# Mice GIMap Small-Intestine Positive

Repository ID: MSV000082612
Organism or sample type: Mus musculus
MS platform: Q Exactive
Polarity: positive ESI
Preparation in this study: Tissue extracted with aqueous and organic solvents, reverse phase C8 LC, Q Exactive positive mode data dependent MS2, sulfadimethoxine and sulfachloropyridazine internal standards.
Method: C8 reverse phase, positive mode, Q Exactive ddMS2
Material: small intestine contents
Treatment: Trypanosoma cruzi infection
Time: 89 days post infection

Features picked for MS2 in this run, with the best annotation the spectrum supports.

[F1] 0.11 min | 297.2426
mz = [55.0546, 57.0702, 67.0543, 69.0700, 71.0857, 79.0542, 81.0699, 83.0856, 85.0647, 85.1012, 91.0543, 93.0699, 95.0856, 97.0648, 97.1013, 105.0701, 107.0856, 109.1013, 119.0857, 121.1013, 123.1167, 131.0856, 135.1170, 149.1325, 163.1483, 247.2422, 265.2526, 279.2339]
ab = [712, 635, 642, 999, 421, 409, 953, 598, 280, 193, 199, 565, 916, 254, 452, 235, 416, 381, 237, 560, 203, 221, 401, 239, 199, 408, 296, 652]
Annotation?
FA 18:2;O, C18H32O3, [M+H]+ (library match).
Peak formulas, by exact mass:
55.0546 C4H7+
57.0702 C4H9+
67.0543 C5H7+
69.0700 C5H9+
71.0857 C5H11+
79.0542 C6H7+
81.0699 C6H9+
83.0856 C6H11+
85.0647 C5H9O+
85.1012 C6H13+
91.0543 C7H7+
93.0699 C7H9+
95.0856 C7H11+
97.0648 C6H9O+
97.1013 C7H13+
105.0701 C8H9+
107.0856 C8H11+
109.1013 C8H13+
119.0857 C9H11+
121.1013 C9H13+
123.1167 C9H15+
131.0856 C10H11+
135.1170 C10H15+
149.1325 C11H17+
163.1483 C12H19+

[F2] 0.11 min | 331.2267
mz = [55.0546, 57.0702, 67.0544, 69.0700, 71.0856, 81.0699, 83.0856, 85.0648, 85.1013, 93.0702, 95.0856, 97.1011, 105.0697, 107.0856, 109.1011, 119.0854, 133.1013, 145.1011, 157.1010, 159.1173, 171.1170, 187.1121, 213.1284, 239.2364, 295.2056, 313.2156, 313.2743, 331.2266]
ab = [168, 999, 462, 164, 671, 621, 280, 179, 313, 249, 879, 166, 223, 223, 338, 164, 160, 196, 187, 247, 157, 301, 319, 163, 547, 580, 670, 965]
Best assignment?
Composition C21H31O3+; not identified further. Class: Steroids and steroid derivatives. Confidence 1.00.
Peak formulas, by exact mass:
55.0546 C4H7+
57.0702 C4H9+
67.0544 C5H7+
69.0700 C5H9+
71.0856 C5H11+
81.0699 C6H9+
83.0856 C6H11+
85.0648 C5H9O+
85.1013 C6H13+
93.0702 C7H9+
95.0856 C7H11+
97.1011 C7H13+
105.0697 C8H9+
107.0856 C8H11+
109.1011 C8H13+
119.0854 C9H11+
133.1013 C10H13+
145.1011 C11H13+
157.1010 C12H13+
159.1173 C12H15+
171.1170 C13H15+
187.1121 C13H15O+
213.1284 C15H17O+
295.2056 C21H27O+ (loss of 2 H2O)
313.2156 C21H29O2+ (loss of H2O)
331.2266 C21H31O3+ precursor

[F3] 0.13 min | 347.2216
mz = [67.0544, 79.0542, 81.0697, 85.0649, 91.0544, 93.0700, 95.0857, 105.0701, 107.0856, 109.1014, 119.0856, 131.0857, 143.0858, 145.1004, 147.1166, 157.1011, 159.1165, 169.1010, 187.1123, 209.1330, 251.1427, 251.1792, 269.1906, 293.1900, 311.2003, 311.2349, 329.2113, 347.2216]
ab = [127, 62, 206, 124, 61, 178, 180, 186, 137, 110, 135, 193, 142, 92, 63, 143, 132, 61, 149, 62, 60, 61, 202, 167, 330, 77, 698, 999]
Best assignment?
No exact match. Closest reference: Alfaxalone, CC(=O)C1CCC2C3CCC4CC(O)CCC4(C)C3C(=O)CC12C ([M+H]+ 333.2424), shifted by +13.9793 (+O -H2). So [M+H]+ of C21H30O4. The link is tentative.
Peak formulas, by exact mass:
67.0544 C5H7+
79.0542 C6H7+
81.0697 C6H9+
85.0649 C5H9O+
91.0544 C7H7+
93.0700 C7H9+
95.0857 C7H11+
105.0701 C8H9+
107.0856 C8H11+
109.1014 C8H13+
119.0856 C9H11+
131.0857 C10H11+
143.0858 C11H11+
145.1004 C11H13+
147.1166 C11H15+
157.1011 C12H13+
159.1165 C12H15+
187.1123 C13H15O+
269.1906 C19H25O+ (loss of C2H6O3)
293.1900 C21H25O+ (loss of 3 H2O)
311.2003 C21H27O2+ (loss of 2 H2O)
329.2113 C21H29O3+ (loss of H2O)
347.2216 C21H31O4+ precursor

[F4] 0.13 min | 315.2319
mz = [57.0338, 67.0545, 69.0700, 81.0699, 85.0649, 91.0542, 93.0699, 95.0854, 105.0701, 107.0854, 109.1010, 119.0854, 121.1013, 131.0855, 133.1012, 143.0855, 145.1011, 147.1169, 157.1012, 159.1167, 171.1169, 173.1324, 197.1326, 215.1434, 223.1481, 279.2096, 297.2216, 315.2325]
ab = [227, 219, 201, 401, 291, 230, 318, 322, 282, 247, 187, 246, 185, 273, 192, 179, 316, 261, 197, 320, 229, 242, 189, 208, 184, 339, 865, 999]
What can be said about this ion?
Composition C21H31O2+; not identified further. Confidence 1.00.
Peak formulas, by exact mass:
57.0338 C3H5O+
67.0545 C5H7+
69.0700 C5H9+
81.0699 C6H9+
85.0649 C5H9O+
91.0542 C7H7+
93.0699 C7H9+
95.0854 C7H11+
105.0701 C8H9+
107.0854 C8H11+
109.1010 C8H13+
119.0854 C9H11+
121.1013 C9H13+
131.0855 C10H11+
133.1012 C10H13+
143.0855 C11H11+
145.1011 C11H13+
147.1169 C11H15+
157.1012 C12H13+
159.1167 C12H15+
171.1169 C13H15+
173.1324 C13H17+
197.1326 C15H17+
215.1434 C15H19O+
297.2216 C21H29O+ (loss of H2O)
315.2325 C21H31O2+ precursor
Chance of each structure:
16-Dehydropregnenolone, CC(=O)C1=CCC2C3CC=C4CC(O)CCC4(C)C3CCC12C as [M+H]+, p=0.17
Alfaxalone, CC(=O)C1CCC2C3CCC4CC(O)CCC4(C)C3C(=O)CC12C as [M+H-H2O]+, p=0.13
7alpha-hydroxypregnenolone, CC(=O)C1CCC2C3C(O)C=C4CC(O)CCC4(C)C3CCC12C as [M+H-H2O]+, p=0.08
CC(=O)C1CCC2C3CC(O)C4CC(O)CCC4(C)C3=CCC12C as [M+H-H2O]+, p=0.03
none of these, p=0.59

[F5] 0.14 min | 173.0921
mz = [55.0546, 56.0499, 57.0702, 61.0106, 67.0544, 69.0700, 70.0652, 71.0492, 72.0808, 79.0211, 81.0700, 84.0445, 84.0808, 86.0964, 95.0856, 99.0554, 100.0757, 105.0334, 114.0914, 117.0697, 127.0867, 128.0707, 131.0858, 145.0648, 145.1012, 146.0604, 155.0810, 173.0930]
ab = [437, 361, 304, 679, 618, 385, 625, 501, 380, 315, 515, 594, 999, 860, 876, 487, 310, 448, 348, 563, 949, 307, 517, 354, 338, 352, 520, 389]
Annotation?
Composition C7H13N2O3+; not identified further. Confidence 0.96.
Peak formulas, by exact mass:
55.0546 C4H7+
56.0499 C3H6N+
57.0702 C4H9+
67.0544 C5H7+
69.0700 C5H9+
70.0652 C4H8N+
71.0492 C4H7O+
72.0808 C4H10N+
81.0700 C6H9+ (loss of CH4N2O3)
84.0445 C4H6NO+ (loss of C3H7NO2)
84.0808 C5H10N+ (loss of C2H3NO3)
86.0964 C5H12N+ (loss of C2HNO3)
99.0554 C4H7N2O+ (loss of C3H6O2)
100.0757 C5H10NO+ (loss of C2H3NO2)
114.0914 C6H12NO+ (loss of CHNO2)
127.0867 C6H11N2O+ (loss of CH2O2)
128.0707 C6H10NO2+ (loss of CH3NO)
155.0810 C7H11N2O2+ (loss of H2O)
173.0930 C7H13N2O3+ precursor

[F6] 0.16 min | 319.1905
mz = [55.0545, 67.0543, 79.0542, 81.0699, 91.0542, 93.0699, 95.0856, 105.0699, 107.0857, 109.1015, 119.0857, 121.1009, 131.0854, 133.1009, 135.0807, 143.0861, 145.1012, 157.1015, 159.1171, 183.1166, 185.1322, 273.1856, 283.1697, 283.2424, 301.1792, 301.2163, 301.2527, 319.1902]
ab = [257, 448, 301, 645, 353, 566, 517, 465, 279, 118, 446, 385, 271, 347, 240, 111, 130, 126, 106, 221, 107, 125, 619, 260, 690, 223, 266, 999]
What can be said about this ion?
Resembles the [M+H-H2O]+ spectrum of Gitoxigenin (CC12CCC(O)CC1CCC1C2CCC2(C)C(C3=CC(=O)OC3)C(O)CC12O, m/z 373.2373); the precursor differs by -C4H6. Ion formula C19H27O4+. The scaffold is a hypothesis.
Peak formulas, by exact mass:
55.0545 C4H7+
67.0543 C5H7+
79.0542 C6H7+
81.0699 C6H9+
91.0542 C7H7+
93.0699 C7H9+
95.0856 C7H11+
105.0699 C8H9+
107.0857 C8H11+
109.1015 C8H13+
119.0857 C9H11+
121.1009 C9H13+
131.0854 C10H11+
133.1009 C10H13+
143.0861 C11H11+
145.1012 C11H13+
157.1015 C12H13+
159.1171 C12H15+
183.1166 C14H15+
185.1322 C14H17+
283.1697 C19H23O2+ (loss of 2 H2O)
301.1792 C19H25O3+ (loss of H2O)
319.1902 C19H27O4+ precursor

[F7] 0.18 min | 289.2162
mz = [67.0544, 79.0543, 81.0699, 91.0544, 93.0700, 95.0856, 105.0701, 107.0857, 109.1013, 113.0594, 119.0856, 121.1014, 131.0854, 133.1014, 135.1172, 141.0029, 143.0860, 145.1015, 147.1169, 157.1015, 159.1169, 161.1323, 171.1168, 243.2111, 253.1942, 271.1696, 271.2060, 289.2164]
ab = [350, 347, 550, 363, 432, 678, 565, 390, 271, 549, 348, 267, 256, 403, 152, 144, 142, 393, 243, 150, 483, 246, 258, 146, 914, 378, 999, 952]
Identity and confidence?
Composition C19H29O2+; not identified further. Confidence 1.00.
Peak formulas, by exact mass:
67.0544 C5H7+
79.0543 C6H7+
81.0699 C6H9+
91.0544 C7H7+
93.0700 C7H9+
95.0856 C7H11+
105.0701 C8H9+
107.0857 C8H11+
109.1013 C8H13+
113.0594 C6H9O2+
119.0856 C9H11+
121.1014 C9H13+
131.0854 C10H11+
133.1014 C10H13+
135.1172 C10H15+
143.0860 C11H11+
145.1015 C11H13+
147.1169 C11H15+
157.1015 C12H13+
159.1169 C12H15+
161.1323 C12H17+
171.1168 C13H15+
243.2111 C18H27+ (loss of CH2O2)
271.2060 C19H27O+ (loss of H2O)
289.2164 C19H29O2+ precursor

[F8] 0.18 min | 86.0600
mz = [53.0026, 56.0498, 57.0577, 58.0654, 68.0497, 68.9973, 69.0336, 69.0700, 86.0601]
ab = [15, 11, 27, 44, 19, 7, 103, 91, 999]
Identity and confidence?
Likely formula C4H7NO ([M+H]+, ion C4H8NO+). Confidence 0.95.
Peak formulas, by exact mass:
56.0498 C3H6N+ (loss of CH2O)
58.0654 C3H8N+ (loss of CO)
68.0497 C4H6N+ (loss of H2O)
69.0336 C4H5O+ (loss of NH3)
86.0601 C4H8NO+ precursor
Chance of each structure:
2-Pyrrolidinone, OC1=NCCC1 as [M+H]+, p=0.06
gamma-Aminobutyric acid, NCCCC(=O)O as [M+H-H2O]+, p=0.04
none of these, p=0.90

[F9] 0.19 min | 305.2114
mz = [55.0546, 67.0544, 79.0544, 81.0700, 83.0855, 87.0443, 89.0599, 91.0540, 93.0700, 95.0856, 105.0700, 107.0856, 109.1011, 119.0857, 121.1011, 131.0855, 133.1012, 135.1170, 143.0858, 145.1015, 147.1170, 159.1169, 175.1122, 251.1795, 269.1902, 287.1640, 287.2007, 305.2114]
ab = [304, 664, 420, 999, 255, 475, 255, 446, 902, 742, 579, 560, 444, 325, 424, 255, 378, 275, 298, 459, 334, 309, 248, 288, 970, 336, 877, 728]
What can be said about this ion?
Likely formula C19H28O3 ([M+H]+, ion C19H29O3+). Confidence 0.82.
Peak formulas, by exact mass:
55.0546 C4H7+
67.0544 C5H7+
79.0544 C6H7+
81.0700 C6H9+
83.0855 C6H11+
87.0443 C4H7O2+
91.0540 C7H7+
93.0700 C7H9+
95.0856 C7H11+
105.0700 C8H9+
107.0856 C8H11+
109.1011 C8H13+
119.0857 C9H11+
121.1011 C9H13+
131.0855 C10H11+
133.1012 C10H13+
135.1170 C10H15+
143.0858 C11H11+
145.1015 C11H13+
147.1170 C11H15+
159.1169 C12H15+
175.1122 C12H15O+
251.1795 C19H23+ (loss of 3 H2O)
269.1902 C19H25O+ (loss of 2 H2O)
287.2007 C19H27O2+ (loss of H2O)
305.2114 C19H29O3+ precursor
Chance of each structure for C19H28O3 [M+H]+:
CC12CCC3C(C(O)C=C4CC(O)CCC43C)C1CC=C2O, p=0.14
3a,16a-Dihydroxyandrostenone, CC12CCC3C(CCC4CC(O)=CC(=O)C43C)C1CC(O)C2, p=0.05
CC12CCC3C(CC(=O)C4=CC(O)CCC43C)C1CC(O)C2, p=0.04
11-Ketoandrosterone, CC12CC(=O)C3C(CCC4CC(O)CCC43C)C1CCC2=O, p=0.03
none of these, p=0.74

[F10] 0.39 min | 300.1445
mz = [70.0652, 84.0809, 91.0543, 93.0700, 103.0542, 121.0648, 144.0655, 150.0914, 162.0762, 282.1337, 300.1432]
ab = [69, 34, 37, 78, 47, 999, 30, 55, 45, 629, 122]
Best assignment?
Likely formula C14H21NO6 ([M+H]+, ion C14H22NO6+). Confidence 0.97.
Peak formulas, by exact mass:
70.0652 C4H8N+
93.0700 C7H9+
103.0542 C8H7+
121.0648 C8H9O+
150.0914 C9H12NO+
162.0762 C6H12NO4+
282.1337 C14H20NO5+ (loss of H2O)
300.1432 C14H22NO6+ precursor
Chance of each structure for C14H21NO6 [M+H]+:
Oc1ccc(CCNCC2(O)OCC(O)C(O)C2O)cc1 (in silico), p=0.06
OCC1OC(O)(CNCCc2ccc(O)cc2)C(O)C1O (in silico), p=0.05
none of these, p=0.89

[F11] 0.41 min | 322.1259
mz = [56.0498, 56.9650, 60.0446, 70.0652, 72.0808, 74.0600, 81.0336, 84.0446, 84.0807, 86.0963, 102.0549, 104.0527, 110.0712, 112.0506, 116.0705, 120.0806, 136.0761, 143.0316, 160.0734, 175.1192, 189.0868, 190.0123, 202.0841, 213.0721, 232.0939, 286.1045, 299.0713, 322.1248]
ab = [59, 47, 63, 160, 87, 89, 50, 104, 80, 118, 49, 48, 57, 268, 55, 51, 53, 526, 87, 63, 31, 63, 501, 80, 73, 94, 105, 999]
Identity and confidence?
Likely formula C14H21NO6 ([M+Na]+, ion C14H21NNaO6+). Another ion of the same compound would help confirm this. Confidence 0.91.
Peak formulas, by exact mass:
56.0498 C3H6N+
60.0446 C2H6NO+
70.0652 C4H8N+
72.0808 C4H10N+
74.0600 C3H8NO+
81.0336 C5H5O+
84.0446 C4H6NO+
84.0807 C5H10N+
86.0963 C5H12N+
102.0549 C4H8NO2+
116.0705 C5H10NO2+
120.0806 C8H10N+
136.0761 C8H10NO+
143.0316 C4H8NaO4+
160.0734 C8H11NNaO+
202.0841 C10H13NNaO2+
232.0939 C11H15NNaO3+ (loss of C3H6O3)
322.1248 C14H21NNaO6+ precursor

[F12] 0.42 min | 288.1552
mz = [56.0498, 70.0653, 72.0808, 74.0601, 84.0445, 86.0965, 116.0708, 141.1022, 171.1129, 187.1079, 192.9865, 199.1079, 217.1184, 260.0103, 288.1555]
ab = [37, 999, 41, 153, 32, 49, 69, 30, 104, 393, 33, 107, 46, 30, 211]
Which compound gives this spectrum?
Likely formula C12H21N3O5 ([M+H]+, ion C12H22N3O5+). Confidence 0.97.
Peak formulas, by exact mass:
70.0653 C4H8N+
72.0808 C4H10N+
74.0601 C3H8NO+
86.0965 C5H12N+
116.0708 C5H10NO2+
171.1129 C8H15N2O2+
187.1079 C8H15N2O3+
199.1079 C9H15N2O3+ (loss of C3H7NO2)
217.1184 C9H17N2O4+ (loss of C3H5NO)
288.1555 C12H22N3O5+ precursor
Chance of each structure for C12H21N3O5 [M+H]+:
Ala-Pro-Thr, CC(N)C(=O)N1CCCC1C(=O)NC(C(=O)O)C(C)O, p=0.35
none of these, p=0.65

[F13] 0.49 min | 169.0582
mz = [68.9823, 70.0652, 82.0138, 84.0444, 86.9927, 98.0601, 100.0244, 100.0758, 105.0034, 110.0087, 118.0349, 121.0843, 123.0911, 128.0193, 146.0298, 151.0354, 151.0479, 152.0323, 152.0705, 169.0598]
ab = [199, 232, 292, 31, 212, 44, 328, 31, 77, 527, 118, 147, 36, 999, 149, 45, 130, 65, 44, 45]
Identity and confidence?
Likely formula C5H10N2O3 ([M+Na]+, ion C5H10N2NaO3+). Confidence 0.95.
Peak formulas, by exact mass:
70.0652 C4H8N+ (loss of CH2NNaO3)
98.0601 C5H8NO+ (loss of H2NNaO2)
151.0479 C5H8N2NaO2+ (loss of H2O)
152.0323 C5H7NNaO3+ (loss of NH3)
169.0598 C5H10N2NaO3+ precursor
Chance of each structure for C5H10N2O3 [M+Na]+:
Glutamine, NC(=O)CCC(N)C(=O)O, p=0.41
Isoglutamine, NC(=O)C(N)CCC(=O)O, p=0.04
none of these, p=0.55

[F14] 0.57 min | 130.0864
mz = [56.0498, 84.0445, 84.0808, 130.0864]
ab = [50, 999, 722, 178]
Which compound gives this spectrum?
Composition C6H12NO2+; not identified further. Confidence 1.00.
Peak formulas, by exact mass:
56.0498 C3H6N+ (loss of C3H6O2)
84.0445 C4H6NO+ (loss of C2H6O)
84.0808 C5H10N+ (loss of CH2O2)
130.0864 C6H12NO2+ precursor

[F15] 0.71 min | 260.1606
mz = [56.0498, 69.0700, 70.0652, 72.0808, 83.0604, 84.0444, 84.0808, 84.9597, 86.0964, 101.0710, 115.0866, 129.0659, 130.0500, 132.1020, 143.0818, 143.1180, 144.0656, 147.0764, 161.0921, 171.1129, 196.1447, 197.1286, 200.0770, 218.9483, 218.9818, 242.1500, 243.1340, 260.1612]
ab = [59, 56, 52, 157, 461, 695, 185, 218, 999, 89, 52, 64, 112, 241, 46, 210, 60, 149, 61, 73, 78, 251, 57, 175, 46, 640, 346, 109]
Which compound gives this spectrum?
Likely formula C11H21N3O4 ([M+H]+, ion C11H22N3O4+). Class: Carboxylic acids and derivatives. Confidence 0.96.
Peak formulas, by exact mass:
56.0498 C3H6N+
69.0700 C5H9+
70.0652 C4H8N+
72.0808 C4H10N+
83.0604 C4H7N2+
84.0444 C4H6NO+
84.0808 C5H10N+
86.0964 C5H12N+
101.0710 C4H9N2O+
115.0866 C5H11N2O+
129.0659 C5H9N2O2+
130.0500 C5H8NO3+
132.1020 C6H14NO2+
143.0818 C6H11N2O2+
143.1180 C7H15N2O+
144.0656 C6H10NO3+
147.0764 C5H11N2O3+
161.0921 C6H13N2O3+ (loss of C5H9NO)
171.1129 C8H15N2O2+ (loss of C3H7NO2)
196.1447 C10H18N3O+ (loss of CH2O2 + H2O)
197.1286 C10H17N2O2+ (loss of CH5NO2)
242.1500 C11H20N3O3+ (loss of H2O)
243.1340 C11H19N2O4+ (loss of NH3)
260.1612 C11H22N3O4+ precursor
Chance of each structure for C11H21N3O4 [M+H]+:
Gln-Ile, CCC(C)C(NC(=O)C(N)CCC(N)=O)C(=O)O, p=0.13
Gln-Leu, CC(C)CC(NC(=O)C(N)CCC(N)=O)C(=O)O, p=0.04
none of these, p=0.83

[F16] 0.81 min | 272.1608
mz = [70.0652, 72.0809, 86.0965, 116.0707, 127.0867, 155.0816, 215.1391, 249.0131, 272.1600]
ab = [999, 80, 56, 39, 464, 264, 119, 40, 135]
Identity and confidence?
Composition C12H22N3O4+; not identified further. Confidence 1.00.
Peak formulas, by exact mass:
70.0652 C4H8N+
72.0809 C4H10N+
86.0965 C5H12N+
127.0867 C6H11N2O+
155.0816 C7H11N2O2+
215.1391 C10H19N2O3+ (loss of C2H3NO)
272.1600 C12H22N3O4+ precursor

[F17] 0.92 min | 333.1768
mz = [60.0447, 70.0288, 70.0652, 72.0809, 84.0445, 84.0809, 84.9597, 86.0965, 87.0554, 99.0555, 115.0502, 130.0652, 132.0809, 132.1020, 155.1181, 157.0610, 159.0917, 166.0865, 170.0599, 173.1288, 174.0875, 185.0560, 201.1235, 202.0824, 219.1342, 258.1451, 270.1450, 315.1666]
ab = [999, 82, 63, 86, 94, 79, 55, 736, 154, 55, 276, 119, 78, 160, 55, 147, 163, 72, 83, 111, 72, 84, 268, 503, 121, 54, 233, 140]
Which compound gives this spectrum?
Likely formula C13H24N4O6 ([M+H]+, ion C13H25N4O6+). Confidence 0.96.
Peak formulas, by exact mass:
60.0447 C2H6NO+
70.0288 C3H4NO+
70.0652 C4H8N+
72.0809 C4H10N+
84.0445 C4H6NO+
84.0809 C5H10N+
86.0965 C5H12N+
87.0554 C3H7N2O+
99.0555 C4H7N2O+
115.0502 C4H7N2O2+
130.0652 C9H8N+
132.0809 C9H10N+
132.1020 C6H14NO2+
155.1181 C8H15N2O+
157.0610 C6H9N2O3+
159.0917 C10H11N2+
166.0865 C9H12NO2+
170.0599 C11H8NO+
173.1288 C8H17N2O2+
174.0875 C6H12N3O3+
185.0560 C7H9N2O4+
201.1235 C9H17N2O3+
202.0824 C7H12N3O4+
219.1342 C9H19N2O4+
258.1451 C11H20N3O4+ (loss of C2H5NO2)
270.1450 C12H20N3O4+ (loss of CH5NO2)
315.1666 C13H23N4O5+ (loss of H2O)
Chance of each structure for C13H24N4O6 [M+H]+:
CCC(C)C(NC(=O)CNC(=O)CNC(=O)C(N)CO)C(=O)O (in silico), p=0.07
CC(C)CC(NC(=O)CNC(=O)CNC(=O)C(N)CO)C(=O)O (in silico), p=0.06
Ser-Asn-Ile, CCC(C)C(NC(=O)C(CC(N)=O)NC(=O)C(N)CO)C(=O)O, p=0.04
Ser-Asn-Leu, CC(C)CC(NC(=O)C(CC(N)=O)NC(=O)C(N)CO)C(=O)O, p=0.04
none of these, p=0.79

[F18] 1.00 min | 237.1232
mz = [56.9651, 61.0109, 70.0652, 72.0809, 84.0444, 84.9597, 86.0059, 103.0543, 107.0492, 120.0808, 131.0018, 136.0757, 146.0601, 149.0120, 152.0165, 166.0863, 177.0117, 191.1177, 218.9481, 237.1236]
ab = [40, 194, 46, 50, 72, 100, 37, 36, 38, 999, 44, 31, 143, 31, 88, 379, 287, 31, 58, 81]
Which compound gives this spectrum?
Likely formula C12H16N2O3 ([M+H]+, ion C12H17N2O3+). Confidence 0.96.
Peak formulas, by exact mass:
70.0652 C4H8N+
72.0809 C4H10N+
84.0444 C4H6NO+
120.0808 C8H10N+
146.0601 C9H8NO+ (loss of C3H9NO2)
166.0863 C9H12NO2+ (loss of C3H5NO)
237.1236 C12H17N2O3+ precursor
Chance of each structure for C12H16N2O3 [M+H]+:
Ala-phe, CC(N)C(=O)NC(Cc1ccccc1)C(=O)O, p=0.29
beta-Ala-Phe, NCCC(=O)NC(Cc1ccccc1)C(=O)O, p=0.04
none of these, p=0.67

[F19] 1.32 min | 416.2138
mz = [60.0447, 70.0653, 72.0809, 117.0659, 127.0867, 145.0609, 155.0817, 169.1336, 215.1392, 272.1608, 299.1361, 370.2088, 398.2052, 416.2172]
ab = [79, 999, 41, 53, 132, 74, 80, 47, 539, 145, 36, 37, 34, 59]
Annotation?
Likely formula C17H29N5O7 ([M+H]+, ion C17H30N5O7+). Confidence 0.99.
Peak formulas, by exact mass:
60.0447 C2H6NO+
70.0653 C4H8N+
72.0809 C4H10N+
117.0659 C4H9N2O2+
127.0867 C6H11N2O+
145.0609 C5H9N2O3+
155.0817 C7H11N2O2+
169.1336 C9H17N2O+
215.1392 C10H19N2O3+
272.1608 C12H22N3O4+
416.2172 C17H30N5O7+ precursor
Chance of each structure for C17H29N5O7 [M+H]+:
CC(C)C(NC(=O)C1CCCN1C(=O)CNC(=O)CNC(=O)C(N)CO)C(=O)O (in silico), p=0.17
CC(C)C(NC(=O)C1CCCN1C(=O)CNC(=O)C(CO)NC(=O)CN)C(=O)O (in silico), p=0.05
none of these, p=0.78

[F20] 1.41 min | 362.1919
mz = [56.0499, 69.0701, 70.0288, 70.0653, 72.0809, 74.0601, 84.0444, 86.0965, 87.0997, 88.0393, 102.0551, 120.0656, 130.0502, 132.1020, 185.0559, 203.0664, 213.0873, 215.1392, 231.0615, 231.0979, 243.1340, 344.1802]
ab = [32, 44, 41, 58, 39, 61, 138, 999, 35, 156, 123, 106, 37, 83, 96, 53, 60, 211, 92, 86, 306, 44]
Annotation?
Likely formula C15H27N3O7 ([M+H]+, ion C15H28N3O7+). Confidence 0.98.
Peak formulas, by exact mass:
69.0701 C5H9+
70.0288 C3H4NO+
70.0653 C4H8N+
74.0601 C3H8NO+
84.0444 C4H6NO+
86.0965 C5H12N+
88.0393 C3H6NO2+
102.0551 C4H8NO2+
120.0656 C4H10NO3+
132.1020 C6H14NO2+
185.0559 C7H9N2O4+
203.0664 C7H11N2O5+
213.0873 C9H13N2O4+
215.1392 C10H19N2O3+
231.0615 C8H11N2O6+
231.0979 C9H15N2O5+
243.1340 C11H19N2O4+
Chance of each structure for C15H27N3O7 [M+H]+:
Ile-Glu-Thr, CCC(C)C(N)C(=O)NC(CCC(=O)O)C(=O)NC(C(=O)O)C(C)O, p=0.25
Leu-Glu-Thr, CC(C)CC(N)C(=O)NC(CCC(=O)O)C(=O)NC(C(=O)O)C(C)O, p=0.05
none of these, p=0.70
